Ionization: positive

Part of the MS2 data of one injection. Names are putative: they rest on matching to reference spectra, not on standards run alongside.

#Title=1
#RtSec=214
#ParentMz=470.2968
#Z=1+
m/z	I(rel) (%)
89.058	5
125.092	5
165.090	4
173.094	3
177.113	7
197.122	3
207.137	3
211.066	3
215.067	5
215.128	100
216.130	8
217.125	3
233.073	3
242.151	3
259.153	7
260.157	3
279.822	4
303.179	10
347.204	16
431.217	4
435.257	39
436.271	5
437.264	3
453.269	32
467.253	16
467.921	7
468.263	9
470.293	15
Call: Ion C21H44NO10+, likely [M+NH4]+ of C21H40O10; structure open.
Ranked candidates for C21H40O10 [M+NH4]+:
O=C(O)CCCCCCCC(=O)OCCOCCOCCOCCOCCOCCO (in silico) (0.17)
something else (0.83)
Peaks:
470.293: C21H44NO10+ precursor
453.269: C21H41O10+ (loss of NH3)
435.257: C21H39O9+ (loss of H2O + NH3)
215.128: C11H19O4+
177.113: C8H17O4+

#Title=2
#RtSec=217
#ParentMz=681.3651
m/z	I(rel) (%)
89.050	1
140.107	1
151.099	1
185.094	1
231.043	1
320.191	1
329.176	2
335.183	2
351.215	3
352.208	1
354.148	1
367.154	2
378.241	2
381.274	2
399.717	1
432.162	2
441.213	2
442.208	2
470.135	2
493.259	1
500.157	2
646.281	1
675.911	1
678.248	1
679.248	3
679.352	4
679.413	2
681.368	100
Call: Unknown.

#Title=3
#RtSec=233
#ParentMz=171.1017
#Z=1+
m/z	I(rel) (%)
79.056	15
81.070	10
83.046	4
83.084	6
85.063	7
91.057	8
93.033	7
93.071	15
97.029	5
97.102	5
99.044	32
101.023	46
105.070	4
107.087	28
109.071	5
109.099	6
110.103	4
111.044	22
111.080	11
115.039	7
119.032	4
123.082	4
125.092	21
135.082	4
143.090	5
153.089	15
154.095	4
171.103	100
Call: Ion C9H15O3+, likely [M+H]+ of C9H14O3; structure open.
Peaks:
171.103: C9H15O3+ precursor
115.039: C5H7O3+ (loss of C4H8)
111.080: C7H11O+ (loss of C2H4O2)
111.044: C6H7O2+ (loss of C3H8O)
105.070: C8H9+ (loss of CH6O3)
101.023: C4H5O3+ (loss of C5H10)
99.044: C5H7O2+ (loss of C4H8O)
97.102: C7H13+ (loss of C2H2O3)
97.029: C5H5O2+ (loss of C4H10O)
93.071: C7H9+ (loss of C2H6O3)
93.033: C6H5O+ (loss of C3H10O2)
81.070: C6H9+ (loss of C3H6O3)

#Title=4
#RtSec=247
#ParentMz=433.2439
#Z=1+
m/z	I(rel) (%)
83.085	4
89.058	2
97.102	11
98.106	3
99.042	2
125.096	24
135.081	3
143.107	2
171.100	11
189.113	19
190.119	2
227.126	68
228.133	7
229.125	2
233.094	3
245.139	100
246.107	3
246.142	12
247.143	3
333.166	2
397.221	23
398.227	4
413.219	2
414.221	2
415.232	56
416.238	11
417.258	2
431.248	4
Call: Best ion formula, uncertain: C21H37O9+.
Peaks:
415.232: C21H35O8+ (loss of H2O)
397.221: C21H33O7+ (loss of 2 H2O)
245.139: C12H21O5+ (loss of C9H16O4)
189.113: C9H17O4+
125.096: C8H13O+
97.102: C7H13+

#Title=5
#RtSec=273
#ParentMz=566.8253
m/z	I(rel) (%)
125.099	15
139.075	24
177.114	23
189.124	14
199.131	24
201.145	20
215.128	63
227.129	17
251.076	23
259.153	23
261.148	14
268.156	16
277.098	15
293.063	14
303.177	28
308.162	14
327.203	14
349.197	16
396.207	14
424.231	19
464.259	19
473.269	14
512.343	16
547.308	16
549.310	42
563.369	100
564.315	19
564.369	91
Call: Not annotated.

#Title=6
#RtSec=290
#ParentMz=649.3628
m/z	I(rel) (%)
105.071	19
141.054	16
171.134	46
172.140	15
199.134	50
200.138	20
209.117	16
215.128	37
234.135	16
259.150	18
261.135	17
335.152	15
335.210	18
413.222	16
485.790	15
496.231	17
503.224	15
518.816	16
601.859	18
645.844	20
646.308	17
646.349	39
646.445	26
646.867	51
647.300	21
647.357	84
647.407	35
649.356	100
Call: Unknown.

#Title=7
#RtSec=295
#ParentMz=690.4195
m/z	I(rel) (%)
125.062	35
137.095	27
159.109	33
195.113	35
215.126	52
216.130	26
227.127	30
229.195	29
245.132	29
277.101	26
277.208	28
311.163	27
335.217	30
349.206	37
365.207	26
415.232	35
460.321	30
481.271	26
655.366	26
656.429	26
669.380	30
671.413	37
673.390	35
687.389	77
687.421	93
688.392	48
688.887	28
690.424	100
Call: No confident match or formula.

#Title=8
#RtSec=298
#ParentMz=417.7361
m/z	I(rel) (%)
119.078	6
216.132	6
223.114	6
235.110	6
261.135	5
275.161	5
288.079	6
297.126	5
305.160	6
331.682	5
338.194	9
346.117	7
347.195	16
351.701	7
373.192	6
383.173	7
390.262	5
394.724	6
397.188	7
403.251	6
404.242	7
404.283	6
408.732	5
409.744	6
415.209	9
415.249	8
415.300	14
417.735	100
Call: Not annotated.

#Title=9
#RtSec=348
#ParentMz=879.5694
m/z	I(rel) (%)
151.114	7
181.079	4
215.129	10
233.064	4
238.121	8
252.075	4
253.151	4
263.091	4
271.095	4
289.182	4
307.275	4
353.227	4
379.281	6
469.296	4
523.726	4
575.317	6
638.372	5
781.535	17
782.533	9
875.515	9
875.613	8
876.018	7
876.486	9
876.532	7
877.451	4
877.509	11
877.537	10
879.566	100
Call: No annotation.

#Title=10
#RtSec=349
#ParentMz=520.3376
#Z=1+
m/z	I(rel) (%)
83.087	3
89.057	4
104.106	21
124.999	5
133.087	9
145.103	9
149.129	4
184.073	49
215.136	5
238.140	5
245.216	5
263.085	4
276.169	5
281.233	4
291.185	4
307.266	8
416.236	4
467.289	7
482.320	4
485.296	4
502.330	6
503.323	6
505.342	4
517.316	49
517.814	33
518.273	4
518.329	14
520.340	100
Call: Lipid: LPC 18:2 (C26H50NO7P, [M+H]+).
Peaks:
520.340: C26H51NO7P+ precursor
502.330: C26H49NO6P+ (loss of H2O)
184.073: C5H15NO4P+
124.999: C2H6O4P+
104.106: C5H14NO+

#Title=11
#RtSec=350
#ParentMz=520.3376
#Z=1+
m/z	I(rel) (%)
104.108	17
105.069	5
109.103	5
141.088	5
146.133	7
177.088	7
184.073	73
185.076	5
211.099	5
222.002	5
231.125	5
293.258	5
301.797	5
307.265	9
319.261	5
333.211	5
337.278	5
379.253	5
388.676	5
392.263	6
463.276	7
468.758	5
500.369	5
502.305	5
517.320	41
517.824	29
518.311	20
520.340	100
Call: Lipid: LPC 18:2 (C26H50NO7P, [M+H]+).
Peaks:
520.340: C26H51NO7P+ precursor
319.261: C21H35O2+
184.073: C5H15NO4P+

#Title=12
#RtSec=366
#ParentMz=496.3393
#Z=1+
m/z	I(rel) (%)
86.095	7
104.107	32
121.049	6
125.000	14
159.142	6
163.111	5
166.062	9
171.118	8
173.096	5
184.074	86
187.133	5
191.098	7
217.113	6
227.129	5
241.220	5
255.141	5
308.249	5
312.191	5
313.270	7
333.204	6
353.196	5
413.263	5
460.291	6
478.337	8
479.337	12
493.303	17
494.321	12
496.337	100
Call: lysophosphatidylcholine; LPC 16:0; C24H50NO7P; [M+H]+.
Peaks:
496.337: C24H51NO7P+ precursor
187.133: C10H19O3+
184.074: C5H15NO4P+
173.096: C12H13O+
166.062: C5H13NO3P+
163.111: C11H15O+
125.000: C2H6O4P+
121.049: C4H9O4+
104.107: C5H14NO+

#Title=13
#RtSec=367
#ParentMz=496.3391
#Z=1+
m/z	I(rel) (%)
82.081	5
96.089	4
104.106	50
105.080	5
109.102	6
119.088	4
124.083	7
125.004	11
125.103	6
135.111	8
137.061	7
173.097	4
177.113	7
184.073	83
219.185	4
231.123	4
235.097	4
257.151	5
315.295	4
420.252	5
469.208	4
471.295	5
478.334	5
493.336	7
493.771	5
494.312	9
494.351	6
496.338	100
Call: [M+H]+ of LPC 16:0, C24H50NO7P (rule-based lipid annotation).
Peaks:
496.338: C24H51NO7P+ precursor
257.151: C10H26O5P+
235.097: C13H15O4+
184.073: C5H15NO4P+
104.106: C5H14NO+

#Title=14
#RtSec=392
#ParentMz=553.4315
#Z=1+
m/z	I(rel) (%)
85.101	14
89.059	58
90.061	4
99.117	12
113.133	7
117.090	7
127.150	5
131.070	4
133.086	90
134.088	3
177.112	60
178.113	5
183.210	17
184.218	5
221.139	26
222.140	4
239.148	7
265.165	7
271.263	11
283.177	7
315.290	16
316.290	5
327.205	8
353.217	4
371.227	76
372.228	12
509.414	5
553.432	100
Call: Ion C29H61O9+, likely [M+H]+ of C29H60O9; structure open.
Ranked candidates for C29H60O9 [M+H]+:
CCCCCCCCCCCCCOCCOCCOCCOCCOCCOCCOCCOCCO (0.36)
CC(C)CCCCCCCCCCOCCOCCOCCOCCOCCOCCOCCOCCO (0.05)
something else (0.59)
Peaks:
553.432: C29H61O9+ precursor
371.227: C16H35O9+ (loss of C13H26)
353.217: C16H33O8+
315.290: C19H39O3+
271.263: C17H35O2+
265.165: C12H25O6+
239.148: C10H23O6+
221.139: C10H21O5+
183.210: C13H27+
177.112: C8H17O4+
133.086: C6H13O3+
131.070: C6H11O3+
113.133: C8H17+
99.117: C7H15+
89.059: C4H9O2+
85.101: C6H13+

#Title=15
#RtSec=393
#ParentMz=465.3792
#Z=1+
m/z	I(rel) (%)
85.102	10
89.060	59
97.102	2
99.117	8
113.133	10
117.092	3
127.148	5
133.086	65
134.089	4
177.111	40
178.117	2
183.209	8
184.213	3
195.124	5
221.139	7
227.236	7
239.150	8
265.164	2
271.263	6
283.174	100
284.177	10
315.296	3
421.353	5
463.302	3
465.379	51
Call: Ion C25H53O7+, likely [M+H]+ of C25H52O7; structure open.
Ranked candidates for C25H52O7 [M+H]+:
CCCCCCCCCCCCCOCCOCCOCCOCCOCCOCCO (0.34)
CC(C)CCCCCCCCCCOCCOCCOCCOCCOCCOCCO (0.13)
something else (0.53)
Peaks:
465.379: C25H53O7+ precursor
421.353: C23H49O6+ (loss of C2H4O)
283.174: C12H27O7+ (loss of C13H26)
271.263: C17H35O2+ (loss of C8H18O5)
227.236: C15H31O+
127.148: C9H19+
113.133: C8H17+
99.117: C7H15+
85.102: C6H13+

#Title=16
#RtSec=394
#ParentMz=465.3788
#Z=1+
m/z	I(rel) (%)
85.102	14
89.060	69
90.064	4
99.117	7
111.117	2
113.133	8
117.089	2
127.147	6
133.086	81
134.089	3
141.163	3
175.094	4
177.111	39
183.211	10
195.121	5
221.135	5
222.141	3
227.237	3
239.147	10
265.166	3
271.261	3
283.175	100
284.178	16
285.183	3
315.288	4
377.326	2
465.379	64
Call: Ion C25H53O7+, likely [M+H]+ of C25H52O7; structure open.
Ranked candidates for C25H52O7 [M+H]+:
CCCCCCCCCCCCCOCCOCCOCCOCCOCCOCCO (0.34)
CC(C)CCCCCCCCCCOCCOCCOCCOCCOCCOCCO (0.13)
something else (0.53)
Peaks:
465.379: C25H53O7+ precursor
315.288: C19H39O3+ (loss of C6H14O4)
283.175: C12H27O7+ (loss of C13H26)
183.211: C13H27+
113.133: C8H17+
99.117: C7H15+
85.102: C6H13+

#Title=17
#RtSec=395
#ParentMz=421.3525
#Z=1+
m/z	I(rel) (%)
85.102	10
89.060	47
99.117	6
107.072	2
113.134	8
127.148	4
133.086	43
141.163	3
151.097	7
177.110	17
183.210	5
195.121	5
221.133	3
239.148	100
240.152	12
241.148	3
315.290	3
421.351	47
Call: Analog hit: Laureth-5 | CCCCCCCCCCCCOCCOCCOCCOCCOCCO | [M+H]+ | delta +14.0157 | +CH2. (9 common, 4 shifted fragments) Ion C23H49O6+, neutral C23H48O6. Likely change: one more CH2 (methylated form or homolog). The link is tentative.
Peaks:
421.351: C23H49O6+ precursor
239.148: C10H23O6+ (loss of C13H26)
183.210: C13H27+
151.097: C6H15O4+
141.163: C10H21+
127.148: C9H19+
99.117: C7H15+
85.102: C6H13+

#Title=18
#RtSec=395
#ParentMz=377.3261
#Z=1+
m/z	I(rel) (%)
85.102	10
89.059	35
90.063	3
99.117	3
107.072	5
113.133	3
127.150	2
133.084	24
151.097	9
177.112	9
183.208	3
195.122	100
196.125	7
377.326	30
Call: Ion C21H45O5+, likely [M+H]+ of C21H44O5; structure open. Likely class: Organooxygen compounds.
Ranked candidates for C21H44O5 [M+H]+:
2-[2-[2-(2-tridecoxyethoxy)ethoxy]ethoxy]ethanol, CCCCCCCCCCCCCOCCOCCOCCOCCO (0.43)
2-[2-[2-[2-(11-methyldodecoxy)ethoxy]ethoxy]ethoxy]ethanol, CC(C)CCCCCCCCCCOCCOCCOCCOCCO (0.05)
something else (0.52)
Peaks:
377.326: C21H45O5+ precursor
195.122: C8H19O5+ (loss of C13H26)
151.097: C6H15O4+
85.102: C6H13+

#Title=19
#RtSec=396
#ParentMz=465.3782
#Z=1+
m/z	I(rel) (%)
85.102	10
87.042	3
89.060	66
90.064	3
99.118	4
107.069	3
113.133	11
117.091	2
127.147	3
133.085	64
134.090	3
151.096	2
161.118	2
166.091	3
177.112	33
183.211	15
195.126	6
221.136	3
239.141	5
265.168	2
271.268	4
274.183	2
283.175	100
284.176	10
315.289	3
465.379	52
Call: Ion C25H53O7+, likely [M+H]+ of C25H52O7; structure open.
Ranked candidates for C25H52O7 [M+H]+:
CCCCCCCCCCCCCOCCOCCOCCOCCOCCOCCO (0.34)
CC(C)CCCCCCCCCCOCCOCCOCCOCCOCCOCCO (0.13)
something else (0.53)
Peaks:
465.379: C25H53O7+ precursor
283.175: C12H27O7+ (loss of C13H26)
183.211: C13H27+
113.133: C8H17+
85.102: C6H13+

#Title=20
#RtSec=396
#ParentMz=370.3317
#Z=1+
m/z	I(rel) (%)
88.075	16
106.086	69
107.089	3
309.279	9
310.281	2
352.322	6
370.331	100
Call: Tentative: FA 18:1 amide of diethanolamine (C22H43NO3, [M+H]+).
Peaks:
370.331: C22H44NO3+ precursor
352.322: C22H42NO2+ (loss of H2O)
309.279: C20H37O2+ (loss of C2H7NO)
106.086: C4H12NO2+
88.075: C4H10NO+

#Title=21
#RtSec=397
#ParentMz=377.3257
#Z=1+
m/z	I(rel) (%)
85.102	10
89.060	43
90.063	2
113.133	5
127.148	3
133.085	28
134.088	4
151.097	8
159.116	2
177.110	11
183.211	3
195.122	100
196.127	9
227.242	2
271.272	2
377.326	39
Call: Ion C21H45O5+, likely [M+H]+ of C21H44O5; structure open.
Ranked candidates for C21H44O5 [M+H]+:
2-[2-[2-(2-tridecoxyethoxy)ethoxy]ethoxy]ethanol, CCCCCCCCCCCCCOCCOCCOCCOCCO (0.43)
2-[2-[2-[2-(11-methyldodecoxy)ethoxy]ethoxy]ethoxy]ethanol, CC(C)CCCCCCCCCCOCCOCCOCCOCCO (0.05)
something else (0.52)
Peaks:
377.326: C21H45O5+ precursor
195.122: C8H19O5+ (loss of C13H26)
151.097: C6H15O4+
113.133: C8H17+
85.102: C6H13+

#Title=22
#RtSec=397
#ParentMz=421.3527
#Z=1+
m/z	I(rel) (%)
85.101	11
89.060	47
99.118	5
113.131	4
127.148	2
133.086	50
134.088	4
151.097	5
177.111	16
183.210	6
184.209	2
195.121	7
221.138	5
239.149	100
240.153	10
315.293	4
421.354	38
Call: Ion C23H49O6+, likely [M+H]+ of C23H48O6; structure open. Likely class: Organooxygen compounds.
Ranked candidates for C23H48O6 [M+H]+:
2-[2-[2-[2-(2-tridecoxyethoxy)ethoxy]ethoxy]ethoxy]ethanol, CCCCCCCCCCCCCOCCOCCOCCOCCOCCO (0.46)
CC(C)CC(C)CC(C)CC(C)COCCOCCOCCOCCOCCO (0.04)
CC(C)CC(C)CCCC(C)CCOCCOCCOCCOCCOCCO (0.03)
something else (0.47)
Peaks:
421.354: C23H49O6+ precursor
239.149: C10H23O6+ (loss of C13H26)
183.210: C13H27+
113.131: C8H17+
99.118: C7H15+
85.101: C6H13+
